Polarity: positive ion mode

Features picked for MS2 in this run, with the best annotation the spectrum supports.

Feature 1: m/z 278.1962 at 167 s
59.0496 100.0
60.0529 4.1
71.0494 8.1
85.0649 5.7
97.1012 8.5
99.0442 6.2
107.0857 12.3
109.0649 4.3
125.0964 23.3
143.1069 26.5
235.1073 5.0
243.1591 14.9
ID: C13H28NO5+; most likely C13H24O5 as [M+NH4]+. No structure assigned.
Annotated peaks: 59.0496 = C3H7O+ | 71.0494 = C4H7O+ | 85.0649 = C5H9O+ (C8H19NO4 lost) | 97.1012 = C7H13+ (C6H15NO5 lost) | 99.0442 = C5H7O2+ (C8H21NO3 lost) | 107.0857 = C8H11+ (C5H17NO5 lost) | 109.0649 = C7H9O+ (C6H19NO4 lost) | 125.0964 = C8H13O+ (C5H15NO4 lost) | 143.1069 = C8H15O2+ (C5H13NO3 lost) | 243.1591 = C13H23O4+ (H2O + NH3 lost)

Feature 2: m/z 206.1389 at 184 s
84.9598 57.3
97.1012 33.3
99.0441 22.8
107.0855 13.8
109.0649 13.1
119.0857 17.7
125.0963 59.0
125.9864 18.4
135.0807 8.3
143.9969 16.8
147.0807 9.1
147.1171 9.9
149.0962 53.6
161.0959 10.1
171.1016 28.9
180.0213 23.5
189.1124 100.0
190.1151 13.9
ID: C9H20NO4+; most likely C9H16O4 as [M+NH4]+. No structure assigned.
Possible structures for C9H16O4 [M+NH4]+ (probability): Azelaic acid, O=C(O)CCCCCCCC(=O)O: 0.23 | none of these: 0.77
Annotated peaks: 97.1012 = C7H13+ (C2H7NO4 lost) | 99.0441 = C5H7O2+ (C4H13NO2 lost) | 107.0855 = C8H11+ (CH9NO4 lost) | 109.0649 = C7H9O+ (C2H11NO3 lost) | 125.0963 = C8H13O+ (CH7NO3 lost) | 135.0807 = C9H11O+ (H9NO3 lost) | 171.1016 = C9H15O3+ (H2O + NH3 lost) | 189.1124 = C9H17O4+ (NH3 lost)

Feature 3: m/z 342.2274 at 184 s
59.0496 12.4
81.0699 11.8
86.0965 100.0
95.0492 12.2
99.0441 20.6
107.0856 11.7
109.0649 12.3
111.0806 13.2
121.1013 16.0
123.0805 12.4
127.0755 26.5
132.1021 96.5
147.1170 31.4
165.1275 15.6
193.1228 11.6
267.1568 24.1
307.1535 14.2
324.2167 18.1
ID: C18H32NO5+; most likely C18H31NO5 as [M+H]+. No structure assigned. Likely class: Carboxylic acids and derivatives.
Annotated peaks: 59.0496 = C3H7O+ | 81.0699 = C6H9+ | 86.0965 = C5H12N+ | 95.0492 = C6H7O+ | 99.0441 = C5H7O2+ | 107.0856 = C8H11+ | 109.0649 = C7H9O+ | 111.0806 = C7H11O+ | 121.1013 = C9H13+ | 123.0805 = C8H11O+ | 127.0755 = C7H11O2+ | 132.1021 = C6H14NO2+ | 147.1170 = C11H15+ (C7H17NO5 lost) | 165.1275 = C11H17O+ (C7H15NO4 lost) | 193.1228 = C12H17O2+ (C6H15NO3 lost) | 324.2167 = C18H30NO4+ (H2O lost)

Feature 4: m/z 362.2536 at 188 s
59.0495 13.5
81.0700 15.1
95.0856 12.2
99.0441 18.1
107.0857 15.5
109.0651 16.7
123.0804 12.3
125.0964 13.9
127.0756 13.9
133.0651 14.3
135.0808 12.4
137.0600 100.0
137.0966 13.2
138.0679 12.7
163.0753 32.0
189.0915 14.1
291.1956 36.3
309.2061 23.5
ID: C18H36NO6+; most likely C18H32O6 as [M+NH4]+. No structure assigned.
Possible structures for C18H32O6 [M+NH4]+ (probability): delta14-9-PhytoF, CCC(O)C=CC(O)C1CC(O)C(CCCCCCCC(=O)O)O1: 0.10 | delta14-10-PhytoF, CCC(O)C=CC1OC(C(O)CCCCCCCC(=O)O)CC1O: 0.09 | none of these: 0.81
Annotated peaks: 59.0495 = C3H7O+ | 81.0700 = C6H9+ | 95.0856 = C7H11+ | 99.0441 = C5H7O2+ | 107.0857 = C8H11+ | 109.0651 = C7H9O+ | 123.0804 = C8H11O+ | 125.0964 = C8H13O+ | 127.0756 = C7H11O2+ | 133.0651 = C9H9O+ | 135.0808 = C9H11O+ | 137.0600 = C8H9O2+ | 137.0966 = C9H13O+ | 138.0679 = C8H10O2+• | 163.0753 = C10H11O2+ (C8H25NO4 lost) | 189.0915 = C12H13O2+ (C6H23NO4 lost) | 291.1956 = C18H27O3+ (H9NO3 lost) | 309.2061 = C18H29O4+ (2 H2O + NH3 lost)

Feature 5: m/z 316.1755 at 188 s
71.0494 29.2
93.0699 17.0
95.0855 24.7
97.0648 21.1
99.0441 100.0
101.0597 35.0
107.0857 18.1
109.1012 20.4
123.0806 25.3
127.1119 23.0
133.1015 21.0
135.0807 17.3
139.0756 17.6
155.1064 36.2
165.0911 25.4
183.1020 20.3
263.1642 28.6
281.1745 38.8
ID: C15H26NO6+; most likely C15H22O6 as [M+NH4]+. No structure assigned.
Annotated peaks: 71.0494 = C4H7O+ | 93.0699 = C7H9+ | 95.0855 = C7H11+ | 97.0648 = C6H9O+ | 99.0441 = C5H7O2+ | 101.0597 = C5H9O2+ | 107.0857 = C8H11+ | 109.1012 = C8H13+ | 123.0806 = C8H11O+ (C7H15NO5 lost) | 127.1119 = C8H15O+ (C7H11NO5 lost) | 133.1015 = C10H13+ (C5H13NO6 lost) | 135.0807 = C9H11O+ (C6H15NO5 lost) | 139.0756 = C8H11O2+ (C7H15NO4 lost) | 155.1064 = C9H15O2+ (C6H11NO4 lost) | 165.0911 = C10H13O2+ (C5H13NO4 lost) | 183.1020 = C10H15O3+ (C5H11NO3 lost)

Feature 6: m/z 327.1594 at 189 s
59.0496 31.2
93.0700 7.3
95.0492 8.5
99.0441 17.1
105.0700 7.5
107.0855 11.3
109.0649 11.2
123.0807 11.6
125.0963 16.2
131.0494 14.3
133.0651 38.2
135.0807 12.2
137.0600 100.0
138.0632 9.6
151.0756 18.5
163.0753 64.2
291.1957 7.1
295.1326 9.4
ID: The ion is C20H23O4+.
Annotated peaks: 59.0496 = C3H7O+ | 93.0700 = C7H9+ | 95.0492 = C6H7O+ | 99.0441 = C5H7O2+ | 105.0700 = C8H9+ | 107.0855 = C8H11+ | 109.0649 = C7H9O+ | 123.0807 = C8H11O+ | 125.0963 = C8H13O+ | 131.0494 = C9H7O+ (C11H16O3 lost) | 133.0651 = C9H9O+ (C11H14O3 lost) | 135.0807 = C9H11O+ (C11H12O3 lost) | 137.0600 = C8H9O2+ (C12H14O2 lost) | 151.0756 = C9H11O2+ (C11H12O2 lost) | 163.0753 = C10H11O2+ (C10H12O2 lost) | 295.1326 = C19H19O3+ (CH4O lost)

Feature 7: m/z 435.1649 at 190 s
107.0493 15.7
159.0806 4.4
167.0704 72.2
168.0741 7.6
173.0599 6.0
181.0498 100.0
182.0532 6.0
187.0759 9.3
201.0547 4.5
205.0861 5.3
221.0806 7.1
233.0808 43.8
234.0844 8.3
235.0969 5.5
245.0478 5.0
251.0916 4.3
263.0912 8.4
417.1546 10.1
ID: C22H27O9+; most likely C22H26O9 as [M+H]+. No structure assigned. Likely class: Furanoid lignans.
Possible structures for C22H26O9 [M+H]+ (probability): Ciwujiatone, COc1cc(C(=O)C2COC(c3cc(OC)c(O)c(OC)c3)C2CO)cc(OC)c1O: 0.45 | COc1cc(C2OCC3C2COC3(O)c2cc(OC)c(O)c(OC)c2)cc(OC)c1O (in silico): 0.03 | none of these: 0.52
Annotated peaks: 107.0493 = C7H7O+ | 159.0806 = C11H11O+ | 167.0704 = C9H11O3+ | 173.0599 = C11H9O2+ | 181.0498 = C9H9O4+ | 187.0759 = C12H11O2+ | 201.0547 = C12H9O3+ | 205.0861 = C12H13O3+ | 221.0806 = C12H13O4+ | 233.0808 = C13H13O4+ | 235.0969 = C13H15O4+ | 251.0916 = C13H15O5+ (C9H12O4 lost) | 263.0912 = C14H15O5+ (C8H12O4 lost) | 417.1546 = C22H25O8+ (H2O lost)

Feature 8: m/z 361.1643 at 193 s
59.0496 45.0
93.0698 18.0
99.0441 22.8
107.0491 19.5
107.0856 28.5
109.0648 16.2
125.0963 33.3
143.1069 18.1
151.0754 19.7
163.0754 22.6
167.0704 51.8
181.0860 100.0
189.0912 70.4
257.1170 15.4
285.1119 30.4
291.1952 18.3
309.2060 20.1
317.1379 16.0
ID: The ion is C20H25O6+.
Annotated peaks: 59.0496 = C3H7O+ | 93.0698 = C7H9+ | 99.0441 = C5H7O2+ | 107.0491 = C7H7O+ | 107.0856 = C8H11+ | 109.0648 = C7H9O+ | 125.0963 = C8H13O+ | 143.1069 = C8H15O2+ | 151.0754 = C9H11O2+ | 163.0754 = C10H11O2+ (C10H14O4 lost) | 167.0704 = C9H11O3+ (C11H14O3 lost) | 181.0860 = C10H13O3+ (C10H12O3 lost) | 189.0912 = C12H13O2+ (C8H12O4 lost) | 257.1170 = C16H17O3+ (C4H8O3 lost) | 285.1119 = C17H17O4+ (C3H8O2 lost) | 317.1379 = C18H21O5+ (C2H4O lost)

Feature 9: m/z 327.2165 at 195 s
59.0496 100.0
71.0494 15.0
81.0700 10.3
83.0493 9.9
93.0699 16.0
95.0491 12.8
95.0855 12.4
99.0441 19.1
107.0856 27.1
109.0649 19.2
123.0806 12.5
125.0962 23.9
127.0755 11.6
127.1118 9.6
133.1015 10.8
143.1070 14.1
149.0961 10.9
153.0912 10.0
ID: The ion is C18H31O5+.
Annotated peaks: 59.0496 = C3H7O+ | 71.0494 = C4H7O+ | 81.0700 = C6H9+ | 83.0493 = C5H7O+ | 93.0699 = C7H9+ | 95.0491 = C6H7O+ | 95.0855 = C7H11+ | 99.0441 = C5H7O2+ | 107.0856 = C8H11+ | 109.0649 = C7H9O+ | 123.0806 = C8H11O+ | 125.0962 = C8H13O+ | 127.0755 = C7H11O2+ | 127.1118 = C8H15O+ | 133.1015 = C10H13+ (C8H18O5 lost) | 143.1070 = C8H15O2+ (C10H16O3 lost) | 149.0961 = C10H13O+ (C8H18O4 lost) | 153.0912 = C9H13O2+ (C9H18O3 lost)

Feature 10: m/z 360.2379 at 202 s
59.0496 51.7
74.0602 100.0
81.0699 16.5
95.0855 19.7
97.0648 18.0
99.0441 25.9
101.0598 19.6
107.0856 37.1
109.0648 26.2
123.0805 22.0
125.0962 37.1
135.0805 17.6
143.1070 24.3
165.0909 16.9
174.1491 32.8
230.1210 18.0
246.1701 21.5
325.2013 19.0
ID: The ion is C18H34NO6+.
Annotated peaks: 59.0496 = C3H7O+ | 81.0699 = C6H9+ | 95.0855 = C7H11+ | 97.0648 = C6H9O+ | 99.0441 = C5H7O2+ | 101.0598 = C5H9O2+ | 107.0856 = C8H11+ | 109.0648 = C7H9O+ | 123.0805 = C8H11O+ | 125.0962 = C8H13O+ | 135.0805 = C9H11O+ | 143.1070 = C8H15O2+ | 165.0909 = C10H13O2+ (C8H21NO4 lost) | 174.1491 = C9H20NO2+ (C9H14O4 lost) | 246.1701 = C12H24NO4+ (C6H10O2 lost) | 325.2013 = C18H29O5+ (H2O + NH3 lost)

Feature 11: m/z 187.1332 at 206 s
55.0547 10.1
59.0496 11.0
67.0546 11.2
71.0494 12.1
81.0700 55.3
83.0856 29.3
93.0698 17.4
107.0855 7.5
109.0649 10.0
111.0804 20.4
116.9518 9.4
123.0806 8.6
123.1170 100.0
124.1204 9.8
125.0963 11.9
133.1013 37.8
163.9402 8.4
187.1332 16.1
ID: The ion is C10H19O3+.
Annotated peaks: 55.0547 = C4H7+ (C6H12O3 lost) | 59.0496 = C3H7O+ (C7H12O2 lost) | 67.0546 = C5H7+ (C5H12O3 lost) | 71.0494 = C4H7O+ (C6H12O2 lost) | 81.0700 = C6H9+ (C4H10O3 lost) | 83.0856 = C6H11+ (C4H8O3 lost) | 93.0698 = C7H9+ (C3H10O3 lost) | 107.0855 = C8H11+ (C2H8O3 lost) | 109.0649 = C7H9O+ (C3H10O2 lost) | 111.0804 = C7H11O+ (C3H8O2 lost) | 123.0806 = C8H11O+ (C2H8O2 lost) | 123.1170 = C9H15+ (CH2O2 + H2O lost) | 125.0963 = C8H13O+ (C2H6O2 lost) | 133.1013 = C10H13+ (3 H2O lost) | 187.1332 = precursor

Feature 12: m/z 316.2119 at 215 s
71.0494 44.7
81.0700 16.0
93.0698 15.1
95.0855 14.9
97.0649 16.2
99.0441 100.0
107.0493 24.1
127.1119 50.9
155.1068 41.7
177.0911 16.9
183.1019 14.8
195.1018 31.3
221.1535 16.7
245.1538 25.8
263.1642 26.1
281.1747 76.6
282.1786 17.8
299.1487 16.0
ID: C16H30NO5+; most likely C16H26O5 as [M+NH4]+. No structure assigned.
Annotated peaks: 71.0494 = C4H7O+ | 81.0700 = C6H9+ | 93.0698 = C7H9+ | 95.0855 = C7H11+ | 97.0649 = C6H9O+ | 99.0441 = C5H7O2+ | 107.0493 = C7H7O+ | 127.1119 = C8H15O+ (C8H15NO4 lost) | 155.1068 = C9H15O2+ (C7H15NO3 lost) | 183.1019 = C10H15O3+ (C6H15NO2 lost) | 221.1535 = C14H21O2+ (C2H9NO3 lost) | 245.1538 = C16H21O2+ (H9NO3 lost) | 263.1642 = C16H23O3+ (2 H2O + NH3 lost) | 281.1747 = C16H25O4+ (H2O + NH3 lost)

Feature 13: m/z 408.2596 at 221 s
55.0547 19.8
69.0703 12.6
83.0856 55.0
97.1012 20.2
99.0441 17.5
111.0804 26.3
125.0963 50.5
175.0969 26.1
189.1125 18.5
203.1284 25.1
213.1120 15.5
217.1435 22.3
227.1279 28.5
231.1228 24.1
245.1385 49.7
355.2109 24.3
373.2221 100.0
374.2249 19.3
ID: C19H38NO8+; most likely C19H34O8 as [M+NH4]+. No structure assigned.
Annotated peaks: 55.0547 = C4H7+ | 69.0703 = C5H9+ | 83.0856 = C6H11+ | 97.1012 = C7H13+ | 99.0441 = C5H7O2+ | 111.0804 = C7H11O+ | 125.0963 = C8H13O+ | 175.0969 = C8H15O4+ | 189.1125 = C9H17O4+ | 203.1284 = C10H19O4+ | 213.1120 = C11H17O4+ (C8H21NO4 lost) | 217.1435 = C11H21O4+ (C8H17NO4 lost) | 231.1228 = C11H19O5+ (C8H19NO3 lost) | 245.1385 = C12H21O5+ (C7H17NO3 lost) | 355.2109 = C19H31O6+ (2 H2O + NH3 lost) | 373.2221 = C19H33O7+ (H2O + NH3 lost)

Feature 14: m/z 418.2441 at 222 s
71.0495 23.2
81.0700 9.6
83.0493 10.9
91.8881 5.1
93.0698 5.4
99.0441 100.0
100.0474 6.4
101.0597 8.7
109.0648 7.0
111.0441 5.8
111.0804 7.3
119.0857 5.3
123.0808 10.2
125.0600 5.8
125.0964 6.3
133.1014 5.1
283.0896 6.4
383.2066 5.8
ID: C20H36NO8+; most likely C20H32O8 as [M+NH4]+. No structure assigned.
Annotated peaks: 71.0495 = C4H7O+ | 81.0700 = C6H9+ | 83.0493 = C5H7O+ | 93.0698 = C7H9+ | 99.0441 = C5H7O2+ | 101.0597 = C5H9O2+ | 109.0648 = C7H9O+ | 111.0441 = C6H7O2+ | 111.0804 = C7H11O+ | 119.0857 = C9H11+ | 123.0808 = C8H11O+ | 125.0600 = C7H9O2+ | 125.0964 = C8H13O+ | 133.1014 = C10H13+ | 383.2066 = C20H31O7+ (H2O + NH3 lost)

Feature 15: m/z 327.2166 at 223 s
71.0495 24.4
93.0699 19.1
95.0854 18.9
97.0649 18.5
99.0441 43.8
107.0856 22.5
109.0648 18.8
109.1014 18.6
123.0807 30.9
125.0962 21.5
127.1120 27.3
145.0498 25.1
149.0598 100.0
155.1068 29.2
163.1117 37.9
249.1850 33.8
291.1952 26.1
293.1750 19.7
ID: The ion is C18H31O5+.
Annotated peaks: 71.0495 = C4H7O+ | 93.0699 = C7H9+ | 95.0854 = C7H11+ | 97.0649 = C6H9O+ | 99.0441 = C5H7O2+ | 107.0856 = C8H11+ | 109.0648 = C7H9O+ | 109.1014 = C8H13+ | 123.0807 = C8H11O+ | 125.0962 = C8H13O+ | 127.1120 = C8H15O+ | 145.0498 = C6H9O4+ (C12H22O lost) | 149.0598 = C9H9O2+ (C9H22O3 lost) | 155.1068 = C9H15O2+ (C9H16O3 lost) | 163.1117 = C11H15O+ (C7H16O4 lost) | 249.1850 = C16H25O2+ (C2H6O3 lost) | 291.1952 = C18H27O3+ (2 H2O lost) | 293.1750 = C17H25O4+ (CH6O lost)

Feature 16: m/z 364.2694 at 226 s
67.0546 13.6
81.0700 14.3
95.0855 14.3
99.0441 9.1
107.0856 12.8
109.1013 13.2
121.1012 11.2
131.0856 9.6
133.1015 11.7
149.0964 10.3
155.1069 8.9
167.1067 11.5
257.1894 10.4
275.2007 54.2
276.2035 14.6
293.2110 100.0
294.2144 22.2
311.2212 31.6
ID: C18H38NO6+; most likely C18H34O6 as [M+NH4]+. No structure assigned.
Possible structures for C18H34O6 [M+NH4]+ (probability): Phloionic acid, O=C(O)CCCCCCCC(O)C(O)CCCCCCCC(=O)O: 0.46 | none of these: 0.54
Annotated peaks: 67.0546 = C5H7+ | 81.0700 = C6H9+ | 95.0855 = C7H11+ | 99.0441 = C5H7O2+ | 107.0856 = C8H11+ | 109.1013 = C8H13+ | 121.1012 = C9H13+ | 131.0856 = C10H11+ | 133.1015 = C10H13+ | 149.0964 = C10H13O+ | 155.1069 = C9H15O2+ | 167.1067 = C10H15O2+ (C8H23NO4 lost) | 275.2007 = C18H27O2+ (H11NO4 lost) | 293.2110 = C18H29O3+ (H9NO3 lost) | 311.2212 = C18H31O4+ (2 H2O + NH3 lost)

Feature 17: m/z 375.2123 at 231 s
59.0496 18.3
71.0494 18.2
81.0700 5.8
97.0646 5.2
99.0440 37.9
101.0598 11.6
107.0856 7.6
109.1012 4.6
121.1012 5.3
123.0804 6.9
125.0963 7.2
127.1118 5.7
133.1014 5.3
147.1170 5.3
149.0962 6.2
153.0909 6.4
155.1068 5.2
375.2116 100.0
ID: Precursor ion composition C17H31N2O7+; no structure assigned.
Annotated peaks: 59.0496 = C3H7O+ | 71.0494 = C4H7O+ | 81.0700 = C6H9+ | 97.0646 = C6H9O+ | 99.0440 = C5H7O2+ | 101.0598 = C5H9O2+ | 107.0856 = C8H11+ | 109.1012 = C8H13+ | 121.1012 = C9H13+ | 123.0804 = C8H11O+ | 125.0963 = C8H13O+ | 127.1118 = C8H15O+ | 133.1014 = C10H13+ | 147.1170 = C11H15+ | 149.0962 = C10H13O+ | 153.0909 = C9H13O2+ | 155.1068 = C9H15O2+ | 375.2116 = precursor

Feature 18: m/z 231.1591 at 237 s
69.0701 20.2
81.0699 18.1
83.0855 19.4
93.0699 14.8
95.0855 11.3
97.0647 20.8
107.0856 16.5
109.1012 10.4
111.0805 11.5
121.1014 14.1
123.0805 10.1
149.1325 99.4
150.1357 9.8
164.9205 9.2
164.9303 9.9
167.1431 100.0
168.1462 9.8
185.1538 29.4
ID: The ion is C12H23O4+. Likely class: Fatty Acyls.
Annotated peaks: 69.0701 = C5H9+ (C7H14O4 lost) | 81.0699 = C6H9+ (C6H14O4 lost) | 83.0855 = C6H11+ (C6H12O4 lost) | 93.0699 = C7H9+ (C5H14O4 lost) | 95.0855 = C7H11+ (C5H12O4 lost) | 97.0647 = C6H9O+ (C6H14O3 lost) | 107.0856 = C8H11+ (C4H12O4 lost) | 109.1012 = C8H13+ (C4H10O4 lost) | 111.0805 = C7H11O+ (C5H12O3 lost) | 121.1014 = C9H13+ (C3H10O4 lost) | 123.0805 = C8H11O+ (C4H12O3 lost) | 149.1325 = C11H17+ (CH6O4 lost) | 167.1431 = C11H19O+ (CH2O2 + H2O lost) | 185.1538 = C11H21O2+ (CH2O2 lost)

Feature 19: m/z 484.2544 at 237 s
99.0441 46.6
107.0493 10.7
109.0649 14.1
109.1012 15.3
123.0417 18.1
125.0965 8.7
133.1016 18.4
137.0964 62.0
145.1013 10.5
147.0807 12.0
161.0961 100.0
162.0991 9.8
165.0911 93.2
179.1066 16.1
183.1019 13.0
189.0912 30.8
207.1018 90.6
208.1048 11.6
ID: C24H38NO9+; most likely C24H34O9 as [M+NH4]+. No structure assigned.
Annotated peaks: 99.0441 = C5H7O2+ | 107.0493 = C7H7O+ | 109.0649 = C7H9O+ | 109.1012 = C8H13+ | 125.0965 = C8H13O+ | 133.1016 = C10H13+ | 137.0964 = C9H13O+ | 145.1013 = C11H13+ | 147.0807 = C10H11O+ | 161.0961 = C11H13O+ | 165.0911 = C10H13O2+ | 179.1066 = C11H15O2+ | 183.1019 = C10H15O3+ | 189.0912 = C12H13O2+ | 207.1018 = C12H15O3+

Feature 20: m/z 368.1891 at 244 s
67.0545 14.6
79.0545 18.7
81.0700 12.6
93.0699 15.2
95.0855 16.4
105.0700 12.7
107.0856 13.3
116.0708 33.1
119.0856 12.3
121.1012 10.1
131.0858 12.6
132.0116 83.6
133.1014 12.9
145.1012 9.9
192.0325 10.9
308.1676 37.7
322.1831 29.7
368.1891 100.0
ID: C19H30NO4S+; most likely C19H29NO4S as [M+H]+. No structure assigned.
Annotated peaks: 67.0545 = C5H7+ | 79.0545 = C6H7+ | 81.0700 = C6H9+ | 93.0699 = C7H9+ | 95.0855 = C7H11+ | 105.0700 = C8H9+ | 107.0856 = C8H11+ | 116.0708 = C5H10NO2+ | 119.0856 = C9H11+ | 121.1012 = C9H13+ | 131.0858 = C10H11+ | 132.0116 = C4H6NO2S+ | 133.1014 = C10H13+ | 145.1012 = C11H13+ | 192.0325 = C6H10NO4S+ (C13H20 lost) | 308.1676 = C17H26NO2S+ (C2H4O2 lost) | 322.1831 = C18H28NO2S+ (CH2O2 lost) | 368.1891 = precursor

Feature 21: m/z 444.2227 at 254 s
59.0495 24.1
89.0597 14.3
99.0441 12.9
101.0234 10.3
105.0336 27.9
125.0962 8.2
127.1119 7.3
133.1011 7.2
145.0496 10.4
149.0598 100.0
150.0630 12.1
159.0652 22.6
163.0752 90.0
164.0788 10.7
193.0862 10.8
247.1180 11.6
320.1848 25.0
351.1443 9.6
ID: C21H34NO9+; most likely C21H30O9 as [M+NH4]+. No structure assigned. Likely class: Benzene and substituted derivatives.
Annotated peaks: 59.0495 = C3H7O+ | 89.0597 = C4H9O2+ | 99.0441 = C5H7O2+ | 101.0234 = C4H5O3+ | 105.0336 = C7H5O+ | 125.0962 = C8H13O+ | 127.1119 = C8H15O+ | 133.1011 = C10H13+ | 145.0496 = C6H9O4+ | 149.0598 = C9H9O2+ | 159.0652 = C7H11O4+ | 163.0752 = C10H11O2+ | 193.0862 = C11H13O3+ | 247.1180 = C11H19O6+ (C10H15NO3 lost) | 351.1443 = C18H23O7+ (C3H11NO2 lost)

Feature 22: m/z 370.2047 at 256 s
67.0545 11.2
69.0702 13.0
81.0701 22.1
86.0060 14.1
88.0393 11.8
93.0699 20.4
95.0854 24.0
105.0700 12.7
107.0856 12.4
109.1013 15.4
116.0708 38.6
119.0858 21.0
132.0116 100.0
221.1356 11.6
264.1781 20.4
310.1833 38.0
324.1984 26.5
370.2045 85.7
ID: C19H32NO4S+; most likely C19H31NO4S as [M+H]+. No structure assigned. Likely class: Carboxylic acids and derivatives.
Annotated peaks: 67.0545 = C5H7+ | 69.0702 = C5H9+ | 81.0701 = C6H9+ | 86.0060 = C3H4NS+ | 88.0393 = C3H6NO2+ | 93.0699 = C7H9+ | 95.0854 = C7H11+ | 105.0700 = C8H9+ | 107.0856 = C8H11+ | 109.1013 = C8H13+ | 116.0708 = C5H10NO2+ | 119.0858 = C9H11+ | 132.0116 = C4H6NO2S+ | 264.1781 = C16H26NS+ (C3H6O4 lost) | 310.1833 = C17H28NO2S+ (C2H4O2 lost) | 370.2045 = precursor

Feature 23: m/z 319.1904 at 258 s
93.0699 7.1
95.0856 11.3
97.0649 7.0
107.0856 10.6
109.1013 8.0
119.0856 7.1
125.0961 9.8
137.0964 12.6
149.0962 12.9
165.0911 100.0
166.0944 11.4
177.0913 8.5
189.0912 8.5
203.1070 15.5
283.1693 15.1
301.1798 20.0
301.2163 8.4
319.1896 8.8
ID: The ion is C19H27O4+.
Annotated peaks: 93.0699 = C7H9+ | 95.0856 = C7H11+ | 97.0649 = C6H9O+ | 107.0856 = C8H11+ | 109.1013 = C8H13+ | 119.0856 = C9H11+ | 125.0961 = C8H13O+ (C11H14O3 lost) | 137.0964 = C9H13O+ (C10H14O3 lost) | 149.0962 = C10H13O+ (C9H14O3 lost) | 165.0911 = C10H13O2+ (C9H14O2 lost) | 177.0913 = C11H13O2+ (C8H14O2 lost) | 189.0912 = C12H13O2+ (C7H14O2 lost) | 203.1070 = C13H15O2+ (C6H12O2 lost) | 283.1693 = C19H23O2+ (2 H2O lost) | 301.1798 = C19H25O3+ (H2O lost) | 319.1896 = precursor

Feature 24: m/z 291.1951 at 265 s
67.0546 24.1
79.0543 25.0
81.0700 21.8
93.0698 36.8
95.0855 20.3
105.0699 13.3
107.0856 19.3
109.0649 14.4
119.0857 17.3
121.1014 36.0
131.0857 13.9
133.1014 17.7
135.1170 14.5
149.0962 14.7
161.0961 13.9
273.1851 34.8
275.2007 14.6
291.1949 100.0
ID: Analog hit: FA 18:4 | [M+H]+ | delta +13.9793 | +O -H2. So [M+H]+ of C18H26O3. Treat the relationship as a lead only.
Annotated peaks: 67.0546 = C5H7+ | 79.0543 = C6H7+ | 81.0700 = C6H9+ | 93.0698 = C7H9+ (C11H18O3 lost) | 95.0855 = C7H11+ (C11H16O3 lost) | 105.0699 = C8H9+ (C10H18O3 lost) | 107.0856 = C8H11+ (C10H16O3 lost) | 109.0649 = C7H9O+ (C11H18O2 lost) | 119.0857 = C9H11+ (C9H16O3 lost) | 121.1014 = C9H13+ (C9H14O3 lost) | 131.0857 = C10H11+ (C8H16O3 lost) | 133.1014 = C10H13+ (C8H14O3 lost) | 135.1170 = C10H15+ (C8H12O3 lost) | 149.0962 = C10H13O+ (C8H14O2 lost) | 161.0961 = C11H13O+ (C7H14O2 lost) | 273.1851 = C18H25O2+ (H2O lost) | 291.1949 = precursor

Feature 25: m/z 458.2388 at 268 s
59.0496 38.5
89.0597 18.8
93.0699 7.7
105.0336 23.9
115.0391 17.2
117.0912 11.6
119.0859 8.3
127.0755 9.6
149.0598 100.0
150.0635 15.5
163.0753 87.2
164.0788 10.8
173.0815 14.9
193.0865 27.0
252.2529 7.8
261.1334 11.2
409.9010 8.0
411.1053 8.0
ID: C22H36NO9+; most likely C22H32O9 as [M+NH4]+. No structure assigned. Likely class: Benzene and substituted derivatives.
Annotated peaks: 59.0496 = C3H7O+ | 89.0597 = C4H9O2+ | 93.0699 = C7H9+ | 105.0336 = C7H5O+ | 115.0391 = C5H7O3+ | 117.0912 = C6H13O2+ | 119.0859 = C9H11+ | 127.0755 = C7H11O2+ | 149.0598 = C9H9O2+ | 163.0753 = C10H11O2+ | 173.0815 = C8H13O4+ | 193.0865 = C11H13O3+ | 261.1334 = C12H21O6+ (C10H15NO3 lost)

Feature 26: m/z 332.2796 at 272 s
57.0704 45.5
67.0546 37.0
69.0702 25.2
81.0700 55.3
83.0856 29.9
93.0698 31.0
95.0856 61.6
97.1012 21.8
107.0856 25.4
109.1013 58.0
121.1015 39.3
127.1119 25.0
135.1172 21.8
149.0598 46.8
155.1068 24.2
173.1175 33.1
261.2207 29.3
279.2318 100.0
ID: C18H38NO4+; most likely C18H34O4 as [M+NH4]+. No structure assigned.
Annotated peaks: 57.0704 = C4H9+ | 67.0546 = C5H7+ | 69.0702 = C5H9+ | 81.0700 = C6H9+ | 83.0856 = C6H11+ | 93.0698 = C7H9+ | 95.0856 = C7H11+ | 97.1012 = C7H13+ | 107.0856 = C8H11+ | 109.1013 = C8H13+ | 121.1015 = C9H13+ | 127.1119 = C8H15O+ | 135.1172 = C10H15+ (C8H23NO4 lost) | 155.1068 = C9H15O2+ (C9H23NO2 lost) | 173.1175 = C9H17O3+ (C9H21NO lost) | 261.2207 = C18H29O+ (H9NO3 lost) | 279.2318 = C18H31O2+ (2 H2O + NH3 lost)

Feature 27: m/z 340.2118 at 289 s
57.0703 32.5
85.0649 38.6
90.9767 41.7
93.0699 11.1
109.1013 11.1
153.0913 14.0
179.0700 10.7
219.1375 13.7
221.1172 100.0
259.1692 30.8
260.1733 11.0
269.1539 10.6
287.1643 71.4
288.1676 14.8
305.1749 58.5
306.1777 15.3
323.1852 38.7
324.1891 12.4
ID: C18H30NO5+; most likely C18H26O5 as [M+NH4]+. No structure assigned.
Annotated peaks: 57.0703 = C4H9+ | 85.0649 = C5H9O+ | 93.0699 = C7H9+ | 109.1013 = C8H13+ | 153.0913 = C9H13O2+ (C9H17NO3 lost) | 179.0700 = C10H11O3+ (C8H19NO2 lost) | 219.1375 = C14H19O2+ (C4H11NO3 lost) | 221.1172 = C13H17O3+ (C5H13NO2 lost) | 259.1692 = C17H23O2+ (CH7NO3 lost) | 269.1539 = C18H21O2+ (H9NO3 lost) | 287.1643 = C18H23O3+ (2 H2O + NH3 lost) | 305.1749 = C18H25O4+ (H2O + NH3 lost) | 323.1852 = C18H27O5+ (NH3 lost)

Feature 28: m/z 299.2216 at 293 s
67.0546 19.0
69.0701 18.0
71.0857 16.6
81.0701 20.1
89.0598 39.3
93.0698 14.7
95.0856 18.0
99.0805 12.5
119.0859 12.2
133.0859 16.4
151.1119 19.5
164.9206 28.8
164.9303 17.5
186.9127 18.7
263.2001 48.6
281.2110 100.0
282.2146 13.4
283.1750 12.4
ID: C17H31O4+; most likely C17H30O4 as [M+H]+. No structure assigned.
Annotated peaks: 67.0546 = C5H7+ | 69.0701 = C5H9+ | 71.0857 = C5H11+ | 81.0701 = C6H9+ | 93.0698 = C7H9+ | 95.0856 = C7H11+ | 99.0805 = C6H11O+ | 119.0859 = C9H11+ (C8H20O4 lost) | 151.1119 = C10H15O+ (C7H16O3 lost) | 263.2001 = C17H27O2+ (2 H2O lost) | 281.2110 = C17H29O3+ (H2O lost)

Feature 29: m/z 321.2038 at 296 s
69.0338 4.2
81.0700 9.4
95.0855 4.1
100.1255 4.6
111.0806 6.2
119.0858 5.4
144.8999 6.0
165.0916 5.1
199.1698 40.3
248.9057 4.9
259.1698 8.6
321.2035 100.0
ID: The ion is C17H30NaO4+. This ion alone may not settle the call.
Annotated peaks: 69.0338 = C4H5O+ | 81.0700 = C6H9+ | 95.0855 = C7H11+ | 111.0806 = C7H11O+ | 119.0858 = C9H11+ | 165.0916 = C10H13O2+ (C7H17NaO2 lost) | 199.1698 = C12H23O2+ (C5H7NaO2 lost) | 321.2035 = precursor
